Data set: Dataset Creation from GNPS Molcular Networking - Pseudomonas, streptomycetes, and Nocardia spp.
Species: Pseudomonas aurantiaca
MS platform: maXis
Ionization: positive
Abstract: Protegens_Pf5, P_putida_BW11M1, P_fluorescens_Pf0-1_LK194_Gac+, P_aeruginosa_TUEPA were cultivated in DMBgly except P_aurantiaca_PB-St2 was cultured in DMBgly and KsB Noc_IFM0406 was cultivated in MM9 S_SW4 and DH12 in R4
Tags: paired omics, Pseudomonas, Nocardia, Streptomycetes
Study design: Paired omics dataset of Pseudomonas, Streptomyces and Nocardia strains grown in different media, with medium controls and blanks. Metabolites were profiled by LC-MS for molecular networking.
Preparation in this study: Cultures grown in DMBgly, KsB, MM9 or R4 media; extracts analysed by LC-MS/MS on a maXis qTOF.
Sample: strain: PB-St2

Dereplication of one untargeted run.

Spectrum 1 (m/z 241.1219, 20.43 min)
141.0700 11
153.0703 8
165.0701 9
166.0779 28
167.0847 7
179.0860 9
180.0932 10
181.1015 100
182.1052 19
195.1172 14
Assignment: Ion formula C16H17O2+; adduct and structure open.
Assigned peaks: 141.0700 C11H9+ | 153.0703 C12H9+ (C4H8O2 lost) | 165.0701 C13H9+ (C3H8O2 lost) | 166.0779 C13H10+• | 167.0847 C13H11+ (C3H6O2 lost) | 179.0860 C14H11+ (C2H6O2 lost) | 180.0932 C14H12+• | 181.1015 C14H13+ (C2H4O2 lost) | 195.1172 C15H15+ (CH2O2 lost)

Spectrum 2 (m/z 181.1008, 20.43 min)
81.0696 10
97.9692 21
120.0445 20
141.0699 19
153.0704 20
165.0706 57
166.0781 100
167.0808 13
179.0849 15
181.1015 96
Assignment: Ion formula C14H13+; adduct and structure open.
Assigned peaks: 81.0696 C6H9+ | 141.0699 C11H9+ (C3H4 lost) | 153.0704 C12H9+ (C2H4 lost) | 165.0706 C13H9+ (CH4 lost) | 166.0781 C13H10+• | 181.1015 precursor

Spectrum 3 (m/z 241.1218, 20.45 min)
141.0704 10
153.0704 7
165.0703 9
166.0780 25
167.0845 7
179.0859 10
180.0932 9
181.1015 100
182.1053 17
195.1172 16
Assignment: Ion formula C16H17O2+; adduct and structure open.
Assigned peaks: 141.0704 C11H9+ | 153.0704 C12H9+ (C4H8O2 lost) | 165.0703 C13H9+ (C3H8O2 lost) | 166.0780 C13H10+• | 179.0859 C14H11+ (C2H6O2 lost) | 181.1015 C14H13+ (C2H4O2 lost) | 195.1172 C15H15+ (CH2O2 lost)

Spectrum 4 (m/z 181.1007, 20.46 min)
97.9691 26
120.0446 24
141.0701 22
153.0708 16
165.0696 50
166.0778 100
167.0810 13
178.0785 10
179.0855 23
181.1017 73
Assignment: Ion formula C14H13+; adduct and structure open.
Assigned peaks: 141.0701 C11H9+ (C3H4 lost) | 153.0708 C12H9+ (C2H4 lost) | 165.0696 C13H9+ (CH4 lost) | 166.0778 C13H10+• | 181.1017 precursor

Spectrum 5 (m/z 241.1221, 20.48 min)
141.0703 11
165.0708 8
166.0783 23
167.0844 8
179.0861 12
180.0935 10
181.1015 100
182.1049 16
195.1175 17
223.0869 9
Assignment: Ion formula C16H17O2+; adduct and structure open.
Assigned peaks: 141.0703 C11H9+ | 165.0708 C13H9+ (C3H8O2 lost) | 166.0783 C13H10+• | 179.0861 C14H11+ (C2H6O2 lost) | 180.0935 C14H12+• | 181.1015 C14H13+ (C2H4O2 lost) | 195.1175 C15H15+ (CH2O2 lost)

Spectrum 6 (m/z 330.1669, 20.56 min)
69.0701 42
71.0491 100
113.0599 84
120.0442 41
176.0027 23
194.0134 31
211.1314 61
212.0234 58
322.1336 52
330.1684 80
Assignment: Likely formula C17H25NO4 ([M+Na]+, ion C17H25NNaO4+).
Assigned peaks: 69.0701 C5H9+ | 71.0491 C4H7O+ | 113.0599 C6H9O2+ | 120.0442 C7H6NO+ | 211.1314 C10H20NaO3+ | 330.1684 precursor

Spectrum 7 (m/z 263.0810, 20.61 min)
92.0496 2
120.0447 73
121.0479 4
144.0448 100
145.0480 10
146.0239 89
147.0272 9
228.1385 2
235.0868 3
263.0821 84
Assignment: Likely formula C16H10N2O2 ([M+H]+, ion C16H11N2O2+).
Possible structures (probability): 2-(1H-Indol-3-yl)-4H-benzo[d][1,3]oxazin-4-one, O=c1oc(-c2c[nH]c3ccccc23)nc2ccccc12 as [M+H]+ 0.48 | 2-(1H-Indole-3-carboxamido)benzoic acid, O=C(O)c1ccccc1NC(=O)c1c[nH]c2ccccc12 as [M+H-H2O]+ 0.14 | something else 0.38
Assigned peaks: 120.0447 C7H6NO+ | 144.0448 C9H6NO+ | 263.0821 precursor

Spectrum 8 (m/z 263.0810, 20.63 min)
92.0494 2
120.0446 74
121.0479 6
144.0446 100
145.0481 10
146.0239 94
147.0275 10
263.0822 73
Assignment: Likely formula C16H10N2O2 ([M+H]+, ion C16H11N2O2+).
Possible structures (probability): 2-(1H-Indol-3-yl)-4H-benzo[d][1,3]oxazin-4-one, O=c1oc(-c2c[nH]c3ccccc23)nc2ccccc12 as [M+H]+ 0.48 | 2-(1H-Indole-3-carboxamido)benzoic acid, O=C(O)c1ccccc1NC(=O)c1c[nH]c2ccccc12 as [M+H-H2O]+ 0.14 | something else 0.38
Assigned peaks: 120.0446 C7H6NO+ | 144.0446 C9H6NO+ | 263.0822 precursor

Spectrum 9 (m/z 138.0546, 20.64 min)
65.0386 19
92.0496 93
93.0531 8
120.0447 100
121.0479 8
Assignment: Ion formula C7H8NO2+; adduct and structure open.
Assigned peaks: 65.0386 C5H5+ (C2H3NO2 lost) | 92.0496 C6H6N+ (CH2O2 lost) | 120.0447 C7H6NO+ (H2O lost)

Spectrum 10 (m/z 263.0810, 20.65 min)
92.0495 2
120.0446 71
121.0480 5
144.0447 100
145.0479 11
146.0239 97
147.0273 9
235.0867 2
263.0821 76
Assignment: Ion formula C16H11N2O2+; adduct and structure open.
Assigned peaks: 120.0446 C7H6NO+ | 144.0447 C9H6NO+ | 263.0821 precursor

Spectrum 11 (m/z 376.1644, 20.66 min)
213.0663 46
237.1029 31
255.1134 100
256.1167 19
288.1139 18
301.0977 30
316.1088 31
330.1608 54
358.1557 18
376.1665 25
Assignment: Likely formula C22H21N3O3 ([M+H]+, ion C22H22N3O3+).
Assigned peaks: 213.0663 C12H9N2O2+ | 237.1029 C15H13N2O+ | 255.1134 C15H15N2O2+ | 288.1139 C18H14N3O+ (C4H8O2 lost) | 301.0977 C19H13N2O2+ (C3H9NO lost) | 316.1088 C19H14N3O2+ (C3H8O lost) | 330.1608 C21H20N3O+ (CH2O2 lost) | 358.1557 C22H20N3O2+ (H2O lost) | 376.1665 precursor

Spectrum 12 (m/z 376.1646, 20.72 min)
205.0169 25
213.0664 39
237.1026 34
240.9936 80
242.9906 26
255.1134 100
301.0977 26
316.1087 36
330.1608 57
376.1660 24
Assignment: Likely formula C22H21N3O3 ([M+H]+, ion C22H22N3O3+).
Assigned peaks: 213.0664 C12H9N2O2+ | 237.1026 C15H13N2O+ | 255.1134 C15H15N2O2+ | 301.0977 C19H13N2O2+ (C3H9NO lost) | 316.1087 C19H14N3O2+ (C3H8O lost) | 330.1608 C21H20N3O+ (CH2O2 lost) | 376.1660 precursor

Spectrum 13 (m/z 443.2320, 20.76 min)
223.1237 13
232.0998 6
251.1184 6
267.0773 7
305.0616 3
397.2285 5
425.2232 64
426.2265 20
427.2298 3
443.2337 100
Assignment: Ion formula C28H31N2O3+; adduct and structure open.
Assigned peaks: 223.1237 C15H15N2+ | 251.1184 C16H15N2O+ | 267.0773 C15H11N2O3+ | 397.2285 C27H29N2O+ (CH2O2 lost) | 425.2232 C28H29N2O2+ (H2O lost) | 443.2337 precursor

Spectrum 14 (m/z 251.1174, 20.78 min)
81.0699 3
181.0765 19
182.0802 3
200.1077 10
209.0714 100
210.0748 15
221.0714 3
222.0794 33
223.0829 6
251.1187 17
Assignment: Likely formula C16H14N2O ([M+H]+, ion C16H15N2O+).
Assigned peaks: 181.0765 C12H9N2+ (C4H6O lost) | 209.0714 C13H9N2O+ (C3H6 lost) | 222.0794 C14H10N2O+• | 251.1187 precursor

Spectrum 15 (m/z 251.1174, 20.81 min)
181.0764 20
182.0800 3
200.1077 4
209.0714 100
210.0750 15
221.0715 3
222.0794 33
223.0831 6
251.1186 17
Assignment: Likely formula C16H14N2O ([M+H]+, ion C16H15N2O+).
Assigned peaks: 181.0764 C12H9N2+ (C4H6O lost) | 209.0714 C13H9N2O+ (C3H6 lost) | 222.0794 C14H10N2O+• | 251.1186 precursor

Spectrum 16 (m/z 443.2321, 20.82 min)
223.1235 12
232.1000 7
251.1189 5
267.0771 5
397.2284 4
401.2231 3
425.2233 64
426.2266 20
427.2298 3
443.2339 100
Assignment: Ion formula C28H31N2O3+; adduct and structure open.
Assigned peaks: 223.1235 C15H15N2+ | 232.1000 C16H12N2+• | 251.1189 C16H15N2O+ | 267.0771 C15H11N2O3+ | 397.2284 C27H29N2O+ (CH2O2 lost) | 401.2231 C26H29N2O2+ (C2H2O lost) | 425.2233 C28H29N2O2+ (H2O lost) | 443.2339 precursor

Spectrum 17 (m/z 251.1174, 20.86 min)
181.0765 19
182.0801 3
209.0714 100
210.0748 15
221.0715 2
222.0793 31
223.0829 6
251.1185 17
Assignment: Likely formula C16H14N2O ([M+H]+, ion C16H15N2O+).
Assigned peaks: 181.0765 C12H9N2+ (C4H6O lost) | 209.0714 C13H9N2O+ (C3H6 lost) | 222.0793 C14H10N2O+• | 251.1185 precursor

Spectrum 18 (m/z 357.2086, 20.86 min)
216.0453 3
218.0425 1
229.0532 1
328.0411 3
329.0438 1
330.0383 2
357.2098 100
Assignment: Unknown.

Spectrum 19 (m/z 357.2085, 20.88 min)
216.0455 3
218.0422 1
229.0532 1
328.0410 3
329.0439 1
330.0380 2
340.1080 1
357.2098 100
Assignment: Not annotated.

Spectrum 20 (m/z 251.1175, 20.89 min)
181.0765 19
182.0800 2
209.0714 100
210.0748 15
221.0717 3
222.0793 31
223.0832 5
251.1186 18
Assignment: Likely formula C16H14N2O ([M+H]+, ion C16H15N2O+).
Assigned peaks: 181.0765 C12H9N2+ (C4H6O lost) | 209.0714 C13H9N2O+ (C3H6 lost) | 222.0793 C14H10N2O+• | 251.1186 precursor

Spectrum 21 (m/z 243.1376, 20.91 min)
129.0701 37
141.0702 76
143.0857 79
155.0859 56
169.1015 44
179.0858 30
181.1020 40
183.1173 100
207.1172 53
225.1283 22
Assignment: Ion formula C16H19O2+; adduct and structure open.
Possible structures (probability): 6-[2-[(E)-3-hydroxybut-1-enyl]phenyl]hex-5-enoic acid, CC(O)C=Cc1ccccc1C=CCCCC(=O)O as [M+H-H2O]+ 0.21 | O=C1CCC2(O1)C1CCC2Cc2ccccc2C1 as [M+H]+ 0.04 | O=C(O)CCC1(O)C2CCC1Cc1ccccc1C2 as [M+H-H2O]+ 0.03 | something else 0.72
Assigned peaks: 129.0701 C10H9+ | 141.0702 C11H9+ | 143.0857 C11H11+ | 155.0859 C12H11+ (C4H8O2 lost) | 169.1015 C13H13+ (C3H6O2 lost) | 179.0858 C14H11+ (C2H8O2 lost) | 181.1020 C14H13+ (C2H6O2 lost) | 183.1173 C14H15+ (C2H4O2 lost) | 207.1172 C16H15+ (2 H2O lost) | 225.1283 C16H17O+ (H2O lost)

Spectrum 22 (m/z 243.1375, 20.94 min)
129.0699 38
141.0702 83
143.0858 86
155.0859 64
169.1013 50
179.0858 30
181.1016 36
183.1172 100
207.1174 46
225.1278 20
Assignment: Ion formula C16H19O2+; adduct and structure open.
Possible structures (probability): 6-[2-[(E)-3-hydroxybut-1-enyl]phenyl]hex-5-enoic acid, CC(O)C=Cc1ccccc1C=CCCCC(=O)O as [M+H-H2O]+ 0.21 | O=C1CCC2(O1)C1CCC2Cc2ccccc2C1 as [M+H]+ 0.04 | O=C(O)CCC1(O)C2CCC1Cc1ccccc1C2 as [M+H-H2O]+ 0.03 | something else 0.72
Assigned peaks: 129.0699 C10H9+ | 141.0702 C11H9+ | 143.0858 C11H11+ | 155.0859 C12H11+ (C4H8O2 lost) | 169.1013 C13H13+ (C3H6O2 lost) | 179.0858 C14H11+ (C2H8O2 lost) | 181.1016 C14H13+ (C2H6O2 lost) | 183.1172 C14H15+ (C2H4O2 lost) | 207.1174 C16H15+ (2 H2O lost) | 225.1278 C16H17O+ (H2O lost)

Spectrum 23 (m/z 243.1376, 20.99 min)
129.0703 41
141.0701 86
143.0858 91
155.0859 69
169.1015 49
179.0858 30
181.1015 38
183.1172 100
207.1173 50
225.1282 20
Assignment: Ion formula C16H19O2+; adduct and structure open.
Possible structures (probability): 6-[2-[(E)-3-hydroxybut-1-enyl]phenyl]hex-5-enoic acid, CC(O)C=Cc1ccccc1C=CCCCC(=O)O as [M+H-H2O]+ 0.21 | O=C1CCC2(O1)C1CCC2Cc2ccccc2C1 as [M+H]+ 0.04 | O=C(O)CCC1(O)C2CCC1Cc1ccccc1C2 as [M+H-H2O]+ 0.03 | something else 0.72
Assigned peaks: 129.0703 C10H9+ | 141.0701 C11H9+ | 143.0858 C11H11+ | 155.0859 C12H11+ (C4H8O2 lost) | 169.1015 C13H13+ (C3H6O2 lost) | 179.0858 C14H11+ (C2H8O2 lost) | 181.1015 C14H13+ (C2H6O2 lost) | 183.1172 C14H15+ (C2H4O2 lost) | 207.1173 C16H15+ (2 H2O lost) | 225.1282 C16H17O+ (H2O lost)

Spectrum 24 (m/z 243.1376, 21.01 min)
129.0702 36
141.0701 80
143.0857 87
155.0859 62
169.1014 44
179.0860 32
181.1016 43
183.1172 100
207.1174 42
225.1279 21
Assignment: Ion formula C16H19O2+; adduct and structure open.
Possible structures (probability): 6-[2-[(E)-3-hydroxybut-1-enyl]phenyl]hex-5-enoic acid, CC(O)C=Cc1ccccc1C=CCCCC(=O)O as [M+H-H2O]+ 0.21 | O=C1CCC2(O1)C1CCC2Cc2ccccc2C1 as [M+H]+ 0.04 | O=C(O)CCC1(O)C2CCC1Cc1ccccc1C2 as [M+H-H2O]+ 0.03 | something else 0.72
Assigned peaks: 129.0702 C10H9+ | 141.0701 C11H9+ | 143.0857 C11H11+ | 155.0859 C12H11+ (C4H8O2 lost) | 169.1014 C13H13+ (C3H6O2 lost) | 179.0860 C14H11+ (C2H8O2 lost) | 181.1016 C14H13+ (C2H6O2 lost) | 183.1172 C14H15+ (C2H4O2 lost) | 207.1174 C16H15+ (2 H2O lost) | 225.1279 C16H17O+ (H2O lost)

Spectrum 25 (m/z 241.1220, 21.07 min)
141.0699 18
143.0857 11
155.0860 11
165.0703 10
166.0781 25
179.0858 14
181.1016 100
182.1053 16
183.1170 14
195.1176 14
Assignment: Ion formula C16H17O2+; adduct and structure open.
Assigned peaks: 141.0699 C11H9+ | 143.0857 C11H11+ (C5H6O2 lost) | 155.0860 C12H11+ (C4H6O2 lost) | 165.0703 C13H9+ (C3H8O2 lost) | 166.0781 C13H10+• | 179.0858 C14H11+ (C2H6O2 lost) | 181.1016 C14H13+ (C2H4O2 lost) | 183.1170 C14H15+ (C2H2O2 lost) | 195.1176 C15H15+ (CH2O2 lost)

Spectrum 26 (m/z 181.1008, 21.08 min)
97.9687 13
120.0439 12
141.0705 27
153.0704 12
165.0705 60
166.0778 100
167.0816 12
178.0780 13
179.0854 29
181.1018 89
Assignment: Ion formula C14H13+; adduct and structure open.
Assigned peaks: 141.0705 C11H9+ (C3H4 lost) | 153.0704 C12H9+ (C2H4 lost) | 165.0705 C13H9+ (CH4 lost) | 166.0778 C13H10+• | 181.1018 precursor

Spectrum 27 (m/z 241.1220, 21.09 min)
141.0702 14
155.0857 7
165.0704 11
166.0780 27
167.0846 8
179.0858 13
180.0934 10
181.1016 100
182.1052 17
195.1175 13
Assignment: Ion formula C16H17O2+; adduct and structure open.
Assigned peaks: 141.0702 C11H9+ | 155.0857 C12H11+ (C4H6O2 lost) | 165.0704 C13H9+ (C3H8O2 lost) | 166.0780 C13H10+• | 179.0858 C14H11+ (C2H6O2 lost) | 181.1016 C14H13+ (C2H4O2 lost) | 195.1175 C15H15+ (CH2O2 lost)

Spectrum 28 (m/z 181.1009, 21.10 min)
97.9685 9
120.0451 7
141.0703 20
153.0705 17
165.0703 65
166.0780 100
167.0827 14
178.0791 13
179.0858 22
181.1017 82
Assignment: Ion formula C14H13+; adduct and structure open.
Assigned peaks: 141.0703 C11H9+ (C3H4 lost) | 153.0705 C12H9+ (C2H4 lost) | 165.0703 C13H9+ (CH4 lost) | 166.0780 C13H10+• | 181.1017 precursor

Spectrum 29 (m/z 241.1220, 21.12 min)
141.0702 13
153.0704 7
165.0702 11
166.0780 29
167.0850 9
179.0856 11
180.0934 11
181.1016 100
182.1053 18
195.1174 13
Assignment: Ion formula C16H17O2+; adduct and structure open.
Assigned peaks: 141.0702 C11H9+ | 153.0704 C12H9+ (C4H8O2 lost) | 165.0702 C13H9+ (C3H8O2 lost) | 166.0780 C13H10+• | 167.0850 C13H11+ (C3H6O2 lost) | 179.0856 C14H11+ (C2H6O2 lost) | 180.0934 C14H12+• | 181.1016 C14H13+ (C2H4O2 lost) | 195.1174 C15H15+ (CH2O2 lost)

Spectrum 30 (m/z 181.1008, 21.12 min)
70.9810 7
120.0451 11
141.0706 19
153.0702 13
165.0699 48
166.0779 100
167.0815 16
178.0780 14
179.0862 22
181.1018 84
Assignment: Ion formula C14H13+; adduct and structure open.
Assigned peaks: 141.0706 C11H9+ (C3H4 lost) | 153.0702 C12H9+ (C2H4 lost) | 165.0699 C13H9+ (CH4 lost) | 166.0779 C13H10+• | 181.1018 precursor

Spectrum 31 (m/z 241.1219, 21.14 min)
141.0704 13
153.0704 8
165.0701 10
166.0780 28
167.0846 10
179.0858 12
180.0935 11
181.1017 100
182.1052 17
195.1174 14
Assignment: Ion formula C16H17O2+; adduct and structure open.
Assigned peaks: 141.0704 C11H9+ | 153.0704 C12H9+ (C4H8O2 lost) | 165.0701 C13H9+ (C3H8O2 lost) | 166.0780 C13H10+• | 179.0858 C14H11+ (C2H6O2 lost) | 180.0935 C14H12+• | 181.1017 C14H13+ (C2H4O2 lost) | 195.1174 C15H15+ (CH2O2 lost)

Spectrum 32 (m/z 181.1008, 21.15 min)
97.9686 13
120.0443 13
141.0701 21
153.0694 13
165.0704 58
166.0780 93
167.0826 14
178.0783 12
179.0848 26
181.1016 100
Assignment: Ion formula C14H13+; adduct and structure open.
Assigned peaks: 141.0701 C11H9+ (C3H4 lost) | 153.0694 C12H9+ (C2H4 lost) | 165.0704 C13H9+ (CH4 lost) | 166.0780 C13H10+• | 181.1016 precursor

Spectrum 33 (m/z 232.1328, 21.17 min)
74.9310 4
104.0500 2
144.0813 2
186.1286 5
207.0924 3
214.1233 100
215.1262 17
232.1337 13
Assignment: Likely formula C14H17NO2 ([M+H]+, ion C14H18NO2+).
Assigned peaks: 186.1286 C13H16N+ (CH2O2 lost) | 214.1233 C14H16NO+ (H2O lost) | 232.1337 precursor

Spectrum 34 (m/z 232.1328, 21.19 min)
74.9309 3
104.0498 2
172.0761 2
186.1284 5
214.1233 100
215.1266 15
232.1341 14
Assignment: Likely formula C14H17NO2 ([M+H]+, ion C14H18NO2+).
Assigned peaks: 186.1284 C13H16N+ (CH2O2 lost) | 214.1233 C14H16NO+ (H2O lost) | 232.1341 precursor

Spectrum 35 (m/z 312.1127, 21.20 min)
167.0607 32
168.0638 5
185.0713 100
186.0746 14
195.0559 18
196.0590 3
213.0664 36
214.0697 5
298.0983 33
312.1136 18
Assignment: Likely formula C20H13N3O ([M+H]+, ion C20H14N3O+).
Possible structures for C20H13N3O [M+H]+ (probability): (1H-Indol-3-yl)(9H-pyrido[3,4-b]indol-1-yl)methanone, O=C(c1c[nH]c2ccccc12)c1nccc2c1[nH]c1ccccc12 0.16 | Marinoquinoline F, O=C(c1c[nH]c2ccccc12)c1nc2ccccc2c2cc[nH]c12 0.10 | something else 0.74
Assigned peaks: 167.0607 C11H7N2+ | 185.0713 C11H9N2O+ | 195.0559 C12H7N2O+ | 298.0983 C19H12N3O+ (CH2 lost) | 312.1136 precursor

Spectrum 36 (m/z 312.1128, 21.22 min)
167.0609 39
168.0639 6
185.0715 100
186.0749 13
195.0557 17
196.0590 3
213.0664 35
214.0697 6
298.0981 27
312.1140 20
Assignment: Likely formula C20H13N3O ([M+H]+, ion C20H14N3O+).
Possible structures for C20H13N3O [M+H]+ (probability): (1H-Indol-3-yl)(9H-pyrido[3,4-b]indol-1-yl)methanone, O=C(c1c[nH]c2ccccc12)c1nccc2c1[nH]c1ccccc12 0.16 | Marinoquinoline F, O=C(c1c[nH]c2ccccc12)c1nc2ccccc2c2cc[nH]c12 0.10 | something else 0.74
Assigned peaks: 167.0609 C11H7N2+ | 185.0715 C11H9N2O+ | 195.0557 C12H7N2O+ | 298.0981 C19H12N3O+ (CH2 lost) | 312.1140 precursor

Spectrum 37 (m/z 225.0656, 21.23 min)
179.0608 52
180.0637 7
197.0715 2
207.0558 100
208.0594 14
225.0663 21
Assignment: [M+H]+ of C13H8N2O2: phenazine-1-carboxylic acid, O=C(O)c1cccc2nc3ccccc3nc12, or an isomer much like it.
Possible structures for C13H8N2O2 [M+H]+ (probability): phenazine-1-carboxylic acid, O=C(O)c1cccc2nc3ccccc3nc12 0.47 | something else 0.53
Assigned peaks: 179.0608 C12H7N2+ (CH2O2 lost) | 207.0558 C13H7N2O+ (H2O lost) | 225.0663 precursor

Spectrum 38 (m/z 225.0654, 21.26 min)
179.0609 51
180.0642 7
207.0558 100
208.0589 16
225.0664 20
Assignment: [M+H]+ of C13H8N2O2: phenazine-1-carboxylic acid, O=C(O)c1cccc2nc3ccccc3nc12, or an isomer much like it.
Possible structures for C13H8N2O2 [M+H]+ (probability): phenazine-1-carboxylic acid, O=C(O)c1cccc2nc3ccccc3nc12 0.47 | something else 0.53
Assigned peaks: 179.0609 C12H7N2+ (CH2O2 lost) | 207.0558 C13H7N2O+ (H2O lost) | 225.0664 precursor
